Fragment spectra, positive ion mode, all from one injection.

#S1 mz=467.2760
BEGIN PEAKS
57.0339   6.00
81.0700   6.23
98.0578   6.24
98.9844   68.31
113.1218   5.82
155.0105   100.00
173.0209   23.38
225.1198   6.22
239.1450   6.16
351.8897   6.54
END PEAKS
Likely formula C22H43O8P ([M+H]+, ion C22H44O8P+). Class: Glycerophospholipids. Retention time: 6.1 min.
Peak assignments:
- 173.0209 C3H10O6P+
- 155.0105 C3H8O5P+
- 98.9844 H4O4P+
- 81.0700 C6H9+
- 57.0339 C3H5O+

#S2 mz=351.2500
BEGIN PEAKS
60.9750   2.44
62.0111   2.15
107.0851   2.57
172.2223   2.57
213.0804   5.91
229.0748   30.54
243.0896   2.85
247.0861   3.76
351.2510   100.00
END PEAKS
No annotation. Retention time: 5.6 min.

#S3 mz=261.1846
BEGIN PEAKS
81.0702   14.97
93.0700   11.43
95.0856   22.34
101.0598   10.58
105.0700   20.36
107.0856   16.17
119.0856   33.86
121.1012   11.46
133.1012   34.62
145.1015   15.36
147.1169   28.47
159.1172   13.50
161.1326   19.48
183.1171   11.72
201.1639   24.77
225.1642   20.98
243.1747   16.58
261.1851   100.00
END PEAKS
Ion formula C17H25O2+; adduct and structure open. May be an in-source fragment. Retention time: 5.7 min.
Peak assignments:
- 261.1851 C17H25O2+ precursor
- 243.1747 C17H23O+ (loss of H2O)
- 225.1642 C17H21+ (loss of 2 H2O)
- 201.1639 C15H21+ (loss of C2H4O2)
- 183.1171 C14H15+ (loss of C3H10O2)
- 161.1326 C12H17+
- 159.1172 C12H15+
- 147.1169 C11H15+
- 145.1015 C11H13+
- 133.1012 C10H13+
- 121.1012 C9H13+
- 119.0856 C9H11+
- 107.0856 C8H11+
- 105.0700 C8H9+
- 101.0598 C5H9O2+
- 95.0856 C7H11+
- 93.0700 C7H9+
- 81.0702 C6H9+

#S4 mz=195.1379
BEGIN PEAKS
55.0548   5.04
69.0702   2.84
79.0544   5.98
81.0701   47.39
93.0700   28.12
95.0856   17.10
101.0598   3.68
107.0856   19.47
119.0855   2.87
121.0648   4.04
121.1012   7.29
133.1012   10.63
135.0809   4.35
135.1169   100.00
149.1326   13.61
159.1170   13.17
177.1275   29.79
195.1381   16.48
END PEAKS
Ion formula C12H19O2+; adduct and structure open. Retention time: 5.7 min.
Peak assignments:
- 195.1381 C12H19O2+ precursor
- 177.1275 C12H17O+ (loss of H2O)
- 159.1170 C12H15+ (loss of 2 H2O)
- 149.1326 C11H17+ (loss of CH2O2)
- 135.1169 C10H15+ (loss of C2H4O2)
- 135.0809 C9H11O+ (loss of C3H8O)
- 133.1012 C10H13+ (loss of C2H6O2)
- 121.1012 C9H13+ (loss of C3H6O2)
- 121.0648 C8H9O+ (loss of C4H10O)
- 107.0856 C8H11+ (loss of C4H8O2)
- 95.0856 C7H11+
- 93.0700 C7H9+
- 81.0701 C6H9+
- 79.0544 C6H7+
- 55.0548 C4H7+

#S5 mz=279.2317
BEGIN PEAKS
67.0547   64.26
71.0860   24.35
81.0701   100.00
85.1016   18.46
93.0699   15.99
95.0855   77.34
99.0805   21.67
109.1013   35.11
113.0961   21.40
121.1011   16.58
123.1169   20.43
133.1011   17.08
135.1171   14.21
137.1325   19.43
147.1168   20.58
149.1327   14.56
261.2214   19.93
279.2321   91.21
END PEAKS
Ion formula C18H31O2+; adduct and structure open. Class: Fatty Acyls. Retention time: 5.6 min.
Peak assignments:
- 279.2321 C18H31O2+ precursor
- 261.2214 C18H29O+ (loss of H2O)
- 149.1327 C11H17+
- 147.1168 C11H15+
- 137.1325 C10H17+
- 135.1171 C10H15+
- 133.1011 C10H13+
- 123.1169 C9H15+
- 121.1011 C9H13+
- 113.0961 C7H13O+
- 109.1013 C8H13+
- 99.0805 C6H11O+
- 95.0855 C7H11+
- 93.0699 C7H9+
- 85.1016 C6H13+
- 81.0701 C6H9+
- 71.0860 C5H11+
- 67.0547 C5H7+

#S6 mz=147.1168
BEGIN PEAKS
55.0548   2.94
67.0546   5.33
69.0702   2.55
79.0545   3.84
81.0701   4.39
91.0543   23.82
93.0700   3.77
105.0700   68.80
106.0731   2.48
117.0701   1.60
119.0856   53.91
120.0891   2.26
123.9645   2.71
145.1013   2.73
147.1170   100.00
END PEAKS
Ion formula C11H15+; adduct and structure open. Retention time: 5.7 min.
Peak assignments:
- 147.1170 C11H15+ precursor
- 119.0856 C9H11+ (loss of C2H4)
- 105.0700 C8H9+ (loss of C3H6)
- 93.0700 C7H9+ (loss of C4H6)
- 91.0543 C7H7+ (loss of C4H8)
- 81.0701 C6H9+ (loss of C5H6)
- 79.0545 C6H7+ (loss of C5H8)
- 67.0546 C5H7+ (loss of C6H8)
- 55.0548 C4H7+ (loss of C7H8)

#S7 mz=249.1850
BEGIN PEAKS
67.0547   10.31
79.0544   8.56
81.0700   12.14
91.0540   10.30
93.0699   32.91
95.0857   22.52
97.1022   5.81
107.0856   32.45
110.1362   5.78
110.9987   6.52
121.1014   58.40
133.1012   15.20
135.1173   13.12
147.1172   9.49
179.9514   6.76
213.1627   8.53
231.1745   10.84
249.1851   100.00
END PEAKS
Ion formula C16H25O2+; adduct and structure open. Retention time: 6.1 min.
Peak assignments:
- 249.1851 C16H25O2+ precursor
- 231.1745 C16H23O+ (loss of H2O)
- 147.1172 C11H15+
- 135.1173 C10H15+
- 133.1012 C10H13+
- 121.1014 C9H13+
- 107.0856 C8H11+
- 97.1022 C7H13+
- 95.0857 C7H11+
- 93.0699 C7H9+
- 91.0540 C7H7+
- 81.0700 C6H9+
- 79.0544 C6H7+
- 67.0547 C5H7+

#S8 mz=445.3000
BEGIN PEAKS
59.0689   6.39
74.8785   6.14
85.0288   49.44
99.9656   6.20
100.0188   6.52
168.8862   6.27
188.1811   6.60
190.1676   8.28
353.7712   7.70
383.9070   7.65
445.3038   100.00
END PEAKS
Unassigned. Retention time: 5.6 min.

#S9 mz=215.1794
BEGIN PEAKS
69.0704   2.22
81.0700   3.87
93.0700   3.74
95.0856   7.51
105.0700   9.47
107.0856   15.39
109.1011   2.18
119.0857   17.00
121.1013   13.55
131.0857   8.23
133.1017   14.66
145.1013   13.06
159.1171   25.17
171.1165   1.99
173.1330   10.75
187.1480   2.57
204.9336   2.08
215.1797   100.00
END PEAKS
Ion formula C16H23+; adduct and structure open. Retention time: 5.4 min.
Peak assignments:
- 215.1797 C16H23+ precursor
- 187.1480 C14H19+ (loss of C2H4)
- 173.1330 C13H17+ (loss of C3H6)
- 171.1165 C13H15+ (loss of C3H8)
- 159.1171 C12H15+ (loss of C4H8)
- 145.1013 C11H13+ (loss of C5H10)
- 133.1017 C10H13+ (loss of C6H10)
- 131.0857 C10H11+ (loss of C6H12)
- 121.1013 C9H13+ (loss of C7H10)
- 119.0857 C9H11+ (loss of C7H12)
- 109.1011 C8H13+
- 107.0856 C8H11+
- 105.0700 C8H9+
- 95.0856 C7H11+
- 93.0700 C7H9+
- 81.0700 C6H9+
- 69.0704 C5H9+

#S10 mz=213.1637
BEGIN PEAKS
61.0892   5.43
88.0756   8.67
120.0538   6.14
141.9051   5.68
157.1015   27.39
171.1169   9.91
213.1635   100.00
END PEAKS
Ion formula C16H21+; adduct and structure open. May be an in-source fragment. Retention time: 5.8 min.
Peak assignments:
- 213.1635 C16H21+ precursor
- 171.1169 C13H15+ (loss of C3H6)
- 157.1015 C12H13+ (loss of C4H8)

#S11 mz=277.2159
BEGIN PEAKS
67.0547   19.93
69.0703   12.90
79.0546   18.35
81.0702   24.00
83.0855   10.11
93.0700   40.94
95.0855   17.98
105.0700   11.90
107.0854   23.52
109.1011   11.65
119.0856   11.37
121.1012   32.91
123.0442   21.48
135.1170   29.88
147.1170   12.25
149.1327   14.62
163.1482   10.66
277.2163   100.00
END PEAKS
FA 18:3;O, C18H30O3, [M+H-H2O]+ (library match). The places of the oxygens and of any double bond are not determined. (fatty acid). Retention time: 5.7 min.
Peak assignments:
- 277.2163 C18H29O2+ precursor
- 163.1482 C12H19+
- 149.1327 C11H17+
- 147.1170 C11H15+
- 135.1170 C10H15+
- 121.1012 C9H13+
- 119.0856 C9H11+
- 109.1011 C8H13+
- 107.0854 C8H11+
- 105.0700 C8H9+
- 95.0855 C7H11+
- 93.0700 C7H9+
- 83.0855 C6H11+
- 81.0702 C6H9+
- 79.0546 C6H7+
- 69.0703 C5H9+
- 67.0547 C5H7+

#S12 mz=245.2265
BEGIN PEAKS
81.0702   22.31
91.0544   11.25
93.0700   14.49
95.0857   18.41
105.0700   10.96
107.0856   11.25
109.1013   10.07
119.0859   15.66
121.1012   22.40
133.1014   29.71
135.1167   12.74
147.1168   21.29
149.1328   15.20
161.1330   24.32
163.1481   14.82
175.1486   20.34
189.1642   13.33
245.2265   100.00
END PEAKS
Ion formula C18H29+; adduct and structure open. Retention time: 6.0 min.
Peak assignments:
- 245.2265 C18H29+ precursor
- 189.1642 C14H21+ (loss of C4H8)
- 175.1486 C13H19+ (loss of C5H10)
- 163.1481 C12H19+ (loss of C6H10)
- 161.1330 C12H17+ (loss of C6H12)
- 149.1328 C11H17+ (loss of C7H12)
- 147.1168 C11H15+ (loss of C7H14)
- 135.1167 C10H15+
- 133.1014 C10H13+
- 121.1012 C9H13+
- 119.0859 C9H11+
- 109.1013 C8H13+
- 107.0856 C8H11+
- 105.0700 C8H9+
- 95.0857 C7H11+
- 93.0700 C7H9+
- 91.0544 C7H7+
- 81.0702 C6H9+

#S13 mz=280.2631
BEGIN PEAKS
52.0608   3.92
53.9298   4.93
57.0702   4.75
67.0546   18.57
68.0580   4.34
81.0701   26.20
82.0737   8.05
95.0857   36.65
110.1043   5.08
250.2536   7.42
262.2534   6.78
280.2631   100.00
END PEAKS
Ion formula C18H34NO+; adduct and structure open. Class: Prenol lipids. Retention time: 5.6 min.
Peak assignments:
- 280.2631 C18H34NO+ precursor
- 262.2534 C18H32N+ (loss of H2O)
- 250.2536 C17H32N+ (loss of CH2O)
- 95.0857 C7H11+
- 81.0701 C6H9+
- 67.0546 C5H7+
- 57.0702 C4H9+

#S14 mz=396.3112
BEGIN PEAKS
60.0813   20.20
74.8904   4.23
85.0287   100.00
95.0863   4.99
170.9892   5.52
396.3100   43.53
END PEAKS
Ion formula C23H42NO4+; adduct and structure open. Class: Fatty Acyls. Retention time: 5.9 min.
Peak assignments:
- 396.3100 C23H42NO4+ precursor
- 95.0863 C7H11+
- 85.0287 C4H5O2+
- 60.0813 C3H10N+

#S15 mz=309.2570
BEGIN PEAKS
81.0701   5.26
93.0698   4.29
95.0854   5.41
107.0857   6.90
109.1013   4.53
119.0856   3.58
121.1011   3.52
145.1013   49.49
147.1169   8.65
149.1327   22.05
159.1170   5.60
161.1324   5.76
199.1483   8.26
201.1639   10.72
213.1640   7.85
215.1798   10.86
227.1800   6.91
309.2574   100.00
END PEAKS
Ion formula C23H33+; adduct and structure open. May be an in-source fragment. Retention time: 5.4 min.
Peak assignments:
- 309.2574 C23H33+ precursor
- 227.1800 C17H23+ (loss of C6H10)
- 215.1798 C16H23+ (loss of C7H10)
- 213.1640 C16H21+ (loss of C7H12)
- 201.1639 C15H21+
- 199.1483 C15H19+
- 161.1324 C12H17+
- 159.1170 C12H15+
- 149.1327 C11H17+
- 147.1169 C11H15+
- 145.1013 C11H13+
- 121.1011 C9H13+
- 119.0856 C9H11+
- 109.1013 C8H13+
- 107.0857 C8H11+
- 95.0854 C7H11+
- 93.0698 C7H9+
- 81.0701 C6H9+

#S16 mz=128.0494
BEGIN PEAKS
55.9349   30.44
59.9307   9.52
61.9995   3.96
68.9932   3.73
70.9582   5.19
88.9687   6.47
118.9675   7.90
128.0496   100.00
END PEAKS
Unknown. Retention time: 5.9 min.

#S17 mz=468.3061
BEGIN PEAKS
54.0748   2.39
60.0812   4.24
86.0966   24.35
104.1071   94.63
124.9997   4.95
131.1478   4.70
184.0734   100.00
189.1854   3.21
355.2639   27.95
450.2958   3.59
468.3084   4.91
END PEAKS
lysophosphatidylcholine; LPC 14:0; C22H46NO7P; [M+H]+. Retention time: 5.6 min.
Peak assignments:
- 468.3084 C22H47NO7P+ precursor
- 184.0734 C5H15NO4P+
- 124.9997 C2H6O4P+
- 104.1071 C5H14NO+
- 86.0966 C5H12N+
- 60.0812 C3H10N+

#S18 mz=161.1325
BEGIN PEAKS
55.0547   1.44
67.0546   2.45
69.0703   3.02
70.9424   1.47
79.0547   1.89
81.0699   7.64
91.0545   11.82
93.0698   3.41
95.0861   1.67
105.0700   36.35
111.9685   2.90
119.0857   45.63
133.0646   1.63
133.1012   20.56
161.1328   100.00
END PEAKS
Ion formula C12H17+; adduct and structure open. Retention time: 5.8 min.
Peak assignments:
- 161.1328 C12H17+ precursor
- 133.1012 C10H13+ (loss of C2H4)
- 119.0857 C9H11+ (loss of C3H6)
- 105.0700 C8H9+ (loss of C4H8)
- 93.0698 C7H9+ (loss of C5H8)
- 91.0545 C7H7+ (loss of C5H10)
- 81.0699 C6H9+ (loss of C6H8)
- 79.0547 C6H7+ (loss of C6H10)
- 69.0703 C5H9+ (loss of C7H8)
- 67.0546 C5H7+ (loss of C7H10)

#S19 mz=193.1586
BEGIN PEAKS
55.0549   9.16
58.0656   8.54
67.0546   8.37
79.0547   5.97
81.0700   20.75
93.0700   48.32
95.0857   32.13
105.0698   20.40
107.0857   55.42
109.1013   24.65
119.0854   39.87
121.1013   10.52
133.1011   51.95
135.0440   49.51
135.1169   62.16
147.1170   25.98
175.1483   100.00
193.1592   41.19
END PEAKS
Likely formula C13H20O ([M+H]+, ion C13H21O+). Retention time: 6.1 min.
Chance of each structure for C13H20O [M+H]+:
- Ionone, CC(=O)C=CC1C(C)=CCCC1(C)C (0.05)
- 1-(3-methyl-6-prop-1-en-2-ylcyclohex-2-en-1-yl)propan-2-one, C=C(C)C1CCC(C)=CC1CC(C)=O (0.05)
- pseudoionone, CC(=O)C=CC=C(C)CCC=C(C)C (0.04)
- not listed (0.86)
Peak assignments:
- 193.1592 C13H21O+ precursor
- 175.1483 C13H19+ (loss of H2O)
- 147.1170 C11H15+ (loss of C2H6O)
- 135.1169 C10H15+ (loss of C3H6O)
- 133.1011 C10H13+ (loss of C3H8O)
- 121.1013 C9H13+ (loss of C4H8O)
- 119.0854 C9H11+ (loss of C4H10O)
- 109.1013 C8H13+ (loss of C5H8O)
- 107.0857 C8H11+ (loss of C5H10O)
- 105.0698 C8H9+ (loss of C5H12O)
- 95.0857 C7H11+ (loss of C6H10O)
- 93.0700 C7H9+
- 81.0700 C6H9+
- 79.0547 C6H7+
- 67.0546 C5H7+
- 55.0549 C4H7+

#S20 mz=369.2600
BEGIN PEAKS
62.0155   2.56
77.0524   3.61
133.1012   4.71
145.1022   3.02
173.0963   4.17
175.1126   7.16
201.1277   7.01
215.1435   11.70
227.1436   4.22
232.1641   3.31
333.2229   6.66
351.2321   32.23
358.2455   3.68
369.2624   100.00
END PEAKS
Not annotated. Retention time: 5.4 min.

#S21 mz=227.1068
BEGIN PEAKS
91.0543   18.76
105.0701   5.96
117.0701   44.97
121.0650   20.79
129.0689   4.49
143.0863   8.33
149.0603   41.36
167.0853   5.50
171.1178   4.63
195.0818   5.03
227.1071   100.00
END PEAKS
Ion formula C15H15O2+; adduct and structure open. Retention time: 5.5 min.
Peak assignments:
- 227.1071 C15H15O2+ precursor
- 171.1178 C13H15+ (loss of C2O2)
- 167.0853 C13H11+ (loss of C2H4O2)
- 149.0603 C9H9O2+ (loss of C6H6)
- 143.0863 C11H11+ (loss of C4H4O2)
- 121.0650 C8H9O+
- 117.0701 C9H9+
- 105.0701 C8H9+
- 91.0543 C7H7+

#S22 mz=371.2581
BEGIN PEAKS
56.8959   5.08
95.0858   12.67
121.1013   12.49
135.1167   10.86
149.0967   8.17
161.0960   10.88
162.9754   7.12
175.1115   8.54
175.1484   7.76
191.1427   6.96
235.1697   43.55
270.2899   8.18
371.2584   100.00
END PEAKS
Ion formula C24H35O3+; adduct and structure open. Retention time: 6.2 min.
Chance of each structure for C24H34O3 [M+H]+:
- 3-oxochola-4,6-dien-24-oate, CC(CCC(=O)O)C1CCC2C3C=CC4=CC(=O)CCC4(C)C3CCC12C (0.30)
- CC(CCC(=O)O)C1CCC2C3C=CC4=CCCC(=O)C4(C)C3CCC12C (0.08)
- CC(CC(=O)O)C1CCC2C3C=CC4=CC(=O)CC(C)C4(C)C3CCC12C (0.05)
- CC(CCC(=O)O)C1CCC2C3C(=O)C=C4C=CCCC4(C)C3CCC12C (in silico) (0.04)
- not listed (0.53)
Peak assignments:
- 371.2584 C24H35O3+ precursor
- 235.1697 C15H23O2+
- 191.1427 C13H19O+
- 175.1484 C13H19+
- 175.1115 C12H15O+
- 161.0960 C11H13O+
- 149.0967 C10H13O+
- 135.1167 C10H15+
- 121.1013 C9H13+
- 95.0858 C7H11+

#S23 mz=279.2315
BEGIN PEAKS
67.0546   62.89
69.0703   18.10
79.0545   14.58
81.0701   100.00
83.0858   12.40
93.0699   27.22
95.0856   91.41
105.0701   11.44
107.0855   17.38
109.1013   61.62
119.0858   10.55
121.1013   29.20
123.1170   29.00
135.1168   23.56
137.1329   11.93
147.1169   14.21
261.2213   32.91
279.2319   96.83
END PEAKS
Ion formula C18H31O2+; adduct and structure open. Class: Fatty Acyls. Retention time: 6.2 min.
Peak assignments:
- 279.2319 C18H31O2+ precursor
- 261.2213 C18H29O+ (loss of H2O)
- 147.1169 C11H15+
- 137.1329 C10H17+
- 135.1168 C10H15+
- 123.1170 C9H15+
- 121.1013 C9H13+
- 119.0858 C9H11+
- 109.1013 C8H13+
- 107.0855 C8H11+
- 105.0701 C8H9+
- 95.0856 C7H11+
- 93.0699 C7H9+
- 83.0858 C6H11+
- 81.0701 C6H9+
- 79.0545 C6H7+
- 69.0703 C5H9+
- 67.0546 C5H7+

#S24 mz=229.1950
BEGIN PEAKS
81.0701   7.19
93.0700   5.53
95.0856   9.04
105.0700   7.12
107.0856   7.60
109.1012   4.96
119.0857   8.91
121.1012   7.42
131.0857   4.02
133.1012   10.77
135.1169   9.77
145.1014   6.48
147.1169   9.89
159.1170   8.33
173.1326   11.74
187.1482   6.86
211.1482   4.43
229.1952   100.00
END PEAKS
Ion formula C17H25+; adduct and structure open. Retention time: 5.7 min.
Peak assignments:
- 229.1952 C17H25+ precursor
- 187.1482 C14H19+ (loss of C3H6)
- 173.1326 C13H17+ (loss of C4H8)
- 159.1170 C12H15+ (loss of C5H10)
- 147.1169 C11H15+ (loss of C6H10)
- 145.1014 C11H13+ (loss of C6H12)
- 135.1169 C10H15+ (loss of C7H10)
- 133.1012 C10H13+ (loss of C7H12)
- 131.0857 C10H11+ (loss of C7H14)
- 121.1012 C9H13+
- 119.0857 C9H11+
- 109.1012 C8H13+
- 107.0856 C8H11+
- 105.0700 C8H9+
- 95.0856 C7H11+
- 93.0700 C7H9+
- 81.0701 C6H9+

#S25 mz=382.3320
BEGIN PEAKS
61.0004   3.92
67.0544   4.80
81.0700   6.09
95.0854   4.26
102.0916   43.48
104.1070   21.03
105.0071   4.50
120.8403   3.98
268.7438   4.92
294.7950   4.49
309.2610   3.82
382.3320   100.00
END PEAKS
Ion formula C23H44NO3+; adduct and structure open. Class: Fatty Acyls. Retention time: 5.5 min.
Peak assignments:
- 382.3320 C23H44NO3+ precursor
- 104.1070 C5H14NO+
- 102.0916 C5H12NO+
- 95.0854 C7H11+
- 81.0700 C6H9+
- 67.0544 C5H7+

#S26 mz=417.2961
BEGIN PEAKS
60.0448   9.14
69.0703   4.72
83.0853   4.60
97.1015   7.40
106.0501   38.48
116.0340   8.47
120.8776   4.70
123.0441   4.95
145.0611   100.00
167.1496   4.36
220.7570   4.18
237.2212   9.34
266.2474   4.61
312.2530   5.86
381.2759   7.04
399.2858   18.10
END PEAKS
Likely formula C21H40N2O6 ([M+H]+, ion C21H41N2O6+). Class: Carboxylic acids and derivatives. Retention time: 6.0 min.
Chance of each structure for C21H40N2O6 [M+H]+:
- CCCCCCCCCCCCCC(O)CC(=O)NCC(=O)NC(CO)C(=O)O (in silico) (0.15)
- CC(C)CCCCCCCCCCC(O)CC(=O)NCC(=O)NC(CO)C(=O)O (in silico) (0.06)
- not listed (0.79)
Peak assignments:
- 399.2858 C21H39N2O5+ (loss of H2O)
- 381.2759 C21H37N2O4+ (loss of 2 H2O)
- 312.2530 C18H34NO3+
- 266.2474 C17H32NO+
- 237.2212 C16H29O+
- 145.0611 C5H9N2O3+
- 123.0441 C7H7O2+
- 116.0340 C4H6NO3+
- 106.0501 C3H8NO3+
- 97.1015 C7H13+
- 83.0853 C6H11+
- 69.0703 C5H9+
- 60.0448 C2H6NO+

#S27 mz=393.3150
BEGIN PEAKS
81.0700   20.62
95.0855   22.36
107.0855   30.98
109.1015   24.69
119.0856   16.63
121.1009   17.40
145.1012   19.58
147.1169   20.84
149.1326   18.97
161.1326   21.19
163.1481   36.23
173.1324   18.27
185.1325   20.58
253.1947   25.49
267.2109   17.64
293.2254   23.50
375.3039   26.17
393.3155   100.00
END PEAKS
Ion formula C28H41O+; adduct and structure open. Retention time: 6.1 min.
Peak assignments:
- 393.3155 C28H41O+ precursor
- 375.3039 C28H39+ (loss of H2O)
- 293.2254 C22H29+
- 267.2109 C20H27+
- 253.1947 C19H25+
- 185.1325 C14H17+
- 173.1324 C13H17+
- 163.1481 C12H19+
- 161.1326 C12H17+
- 149.1326 C11H17+
- 147.1169 C11H15+
- 145.1012 C11H13+
- 121.1009 C9H13+
- 119.0856 C9H11+
- 109.1015 C8H13+
- 107.0855 C8H11+
- 95.0855 C7H11+
- 81.0700 C6H9+

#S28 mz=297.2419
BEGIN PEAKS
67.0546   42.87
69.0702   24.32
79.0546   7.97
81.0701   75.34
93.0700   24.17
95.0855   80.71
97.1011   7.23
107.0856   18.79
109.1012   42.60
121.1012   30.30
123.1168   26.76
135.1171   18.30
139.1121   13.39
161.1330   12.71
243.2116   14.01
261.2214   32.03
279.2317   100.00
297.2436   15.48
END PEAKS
Ion formula C18H33O3+; adduct and structure open. Retention time: 6.2 min.
Peak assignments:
- 297.2436 C18H33O3+ precursor
- 279.2317 C18H31O2+ (loss of H2O)
- 261.2214 C18H29O+ (loss of 2 H2O)
- 243.2116 C18H27+ (loss of 3 H2O)
- 161.1330 C12H17+
- 139.1121 C9H15O+
- 135.1171 C10H15+
- 123.1168 C9H15+
- 121.1012 C9H13+
- 109.1012 C8H13+
- 107.0856 C8H11+
- 97.1011 C7H13+
- 95.0855 C7H11+
- 93.0700 C7H9+
- 81.0701 C6H9+
- 79.0546 C6H7+
- 69.0702 C5H9+
- 67.0546 C5H7+

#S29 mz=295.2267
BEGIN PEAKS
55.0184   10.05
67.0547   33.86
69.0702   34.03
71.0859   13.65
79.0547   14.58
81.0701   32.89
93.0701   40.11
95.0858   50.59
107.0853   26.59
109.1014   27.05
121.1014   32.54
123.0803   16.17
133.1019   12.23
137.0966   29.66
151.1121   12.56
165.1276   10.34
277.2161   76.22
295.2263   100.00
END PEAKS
Ion formula C18H31O3+; adduct and structure open. Retention time: 5.9 min.
Peak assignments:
- 295.2263 C18H31O3+ precursor
- 277.2161 C18H29O2+ (loss of H2O)
- 165.1276 C11H17O+
- 151.1121 C10H15O+
- 137.0966 C9H13O+
- 133.1019 C10H13+
- 123.0803 C8H11O+
- 121.1014 C9H13+
- 109.1014 C8H13+
- 107.0853 C8H11+
- 95.0858 C7H11+
- 93.0701 C7H9+
- 81.0701 C6H9+
- 79.0547 C6H7+
- 71.0859 C5H11+
- 69.0702 C5H9+
- 67.0547 C5H7+
- 55.0184 C3H3O+

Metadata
Sample origin: Mus musculus
MS platform: Q Exactive
This injection: setting: normal light:dark cycle; latitude and longitude as deposited: 40.10 N, 107.25 W; strain: C57BL/6N; treatment: heat-killed Mycobacterium vaccae immunization (vs vehicle); social defeat: SD; time: day 62; method: C18 reverse phase, positive mode, Q Exactive; material: feces
Title: ONR Primary - Stool
Tags: GNPS, stool, sleep, metabolomics
Accession: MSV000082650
